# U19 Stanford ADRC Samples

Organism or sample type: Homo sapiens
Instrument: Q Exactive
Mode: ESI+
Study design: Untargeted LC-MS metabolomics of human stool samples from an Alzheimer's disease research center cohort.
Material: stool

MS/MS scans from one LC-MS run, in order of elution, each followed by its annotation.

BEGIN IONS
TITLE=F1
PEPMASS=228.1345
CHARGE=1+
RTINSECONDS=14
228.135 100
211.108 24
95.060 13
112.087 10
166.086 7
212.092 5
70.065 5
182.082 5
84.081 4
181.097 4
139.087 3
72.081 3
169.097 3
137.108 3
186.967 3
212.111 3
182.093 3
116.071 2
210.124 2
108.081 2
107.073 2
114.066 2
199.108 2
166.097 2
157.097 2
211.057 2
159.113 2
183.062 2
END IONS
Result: Ion formula C10H18N3O3+; adduct and structure open. Confidence 0.94.
Assigned peaks: 228.135 C10H18N3O3+ (precursor) | 211.108 C10H15N2O3+ (loss of NH3) | 210.124 C10H16N3O2+ (loss of H2O) | 199.108 C9H15N2O3+ (loss of CH3N) | 182.093 C8H12N3O2+ (loss of C2H6O) | 182.082 C9H12NO3+ (loss of CH6N2) | 181.097 C9H13N2O2+ (loss of CH5NO) | 169.097 C8H13N2O2+ (loss of C2H5NO) | 166.097 C8H12N3O+ (loss of C2H6O2) | 166.086 C9H12NO2+ (loss of CH6N2O) | 159.113 C7H15N2O2+ (loss of C3H3NO) | 157.097 C7H13N2O2+ (loss of C3H5NO) | 139.087 C7H11N2O+ (loss of C3H7NO2) | 137.108 C8H13N2+ (loss of C2H5NO3) | 116.071 C5H10NO2+ (loss of C5H8N2O) | 114.066 C4H8N3O+ (loss of C6H10O2) | 112.087 C5H10N3+ (loss of C5H8O3) | 108.081 C7H10N+ (loss of C3H8N2O3) | 95.060 C5H7N2+ (loss of C5H11NO3) | 84.081 C5H10N+ (loss of C5H8N2O3) | 72.081 C4H10N+ (loss of C6H8N2O3) | 70.065 C4H8N+ (loss of C6H10N2O3)

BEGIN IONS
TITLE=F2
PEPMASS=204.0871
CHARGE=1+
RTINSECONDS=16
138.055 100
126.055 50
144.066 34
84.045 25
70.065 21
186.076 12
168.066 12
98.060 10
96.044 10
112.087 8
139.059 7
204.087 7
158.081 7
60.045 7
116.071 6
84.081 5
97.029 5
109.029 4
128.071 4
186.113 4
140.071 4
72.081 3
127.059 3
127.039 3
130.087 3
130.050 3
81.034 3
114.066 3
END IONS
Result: Level 2: N-acetylglucosamine | C8H15NO6 | [M+H-H2O]+ | C1(N=C(C)O)C(O)OC(CO)C(O)C1O Ambiguous: N-Acetyl-D-Mannosamine (CC(=O)NC(C=O)C(O)C(O)C(O)CO) fits too. (Organic oxygen compounds / Organooxygen compounds).
Assigned peaks: 204.087 C8H14NO5+ (precursor) | 186.076 C8H12NO4+ (loss of H2O) | 168.066 C8H10NO3+ (loss of 2 H2O) | 144.066 C6H10NO3+ (loss of C2H4O2) | 138.055 C7H8NO2+ (loss of CH6O3) | 127.039 C6H7O3+ (loss of C2H7NO2) | 126.055 C6H8NO2+ (loss of C2H6O3) | 109.029 C6H5O2+ (loss of C2H9NO3) | 98.060 C5H8NO+ (loss of C3H6O4) | 97.029 C5H5O2+ (loss of C3H9NO3) | 96.044 C5H6NO+ (loss of C3H8O4) | 84.045 C4H6NO+ (loss of C4H8O4) | 81.034 C5H5O+ (loss of C3H9NO4) | 60.045 C2H6NO+ (loss of C6H8O4)

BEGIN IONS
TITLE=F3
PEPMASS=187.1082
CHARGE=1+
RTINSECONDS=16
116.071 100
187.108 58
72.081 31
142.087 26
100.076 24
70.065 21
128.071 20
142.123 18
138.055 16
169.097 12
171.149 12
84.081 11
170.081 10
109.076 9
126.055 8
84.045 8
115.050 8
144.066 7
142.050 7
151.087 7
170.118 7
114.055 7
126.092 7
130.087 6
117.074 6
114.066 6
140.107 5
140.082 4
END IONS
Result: Likely formula C8H14N2O3 ([M+H]+, ion C8H15N2O3+). Confidence 0.94.
Assigned peaks: 187.108 C8H15N2O3+ (precursor) | 170.081 C8H12NO3+ (loss of NH3) | 169.097 C8H13N2O2+ (loss of H2O) | 151.087 C8H11N2O+ (loss of 2 H2O) | 144.066 C6H10NO3+ (loss of C2H5N) | 142.087 C7H12NO2+ (loss of CH3NO) | 142.050 C6H8NO3+ (loss of C2H7N) | 138.055 C7H8NO2+ (loss of CH7NO) | 130.087 C6H12NO2+ (loss of C2H3NO) | 128.071 C6H10NO2+ (loss of C2H5NO) | 126.092 C7H12NO+ (loss of CH3NO2) | 126.055 C6H8NO2+ (loss of C2H7NO) | 116.071 C5H10NO2+ (loss of C3H5NO) | 115.050 C4H7N2O2+ (loss of C4H8O) | 114.055 C5H8NO2+ (loss of C3H7NO) | 109.076 C6H9N2+ (loss of C2H6O3) | 100.076 C5H10NO+ (loss of C3H5NO2) | 84.081 C5H10N+ (loss of C3H5NO3) | 84.045 C4H6NO+ (loss of C4H9NO2) | 72.081 C4H10N+ (loss of C4H5NO3) | 70.065 C4H8N+ (loss of C4H7NO3)
Candidates for C8H14N2O3 [M+H]+, with the chance of each: Alanyl-proline, CC(N)C(=O)N1CCCC1C(=O)O: 47% | 1-[2-(methylamino)acetyl]pyrrolidine-2-carboxylic acid, CNCC(=O)N1CCCC1C(=O)O: 4% | something else: 49%
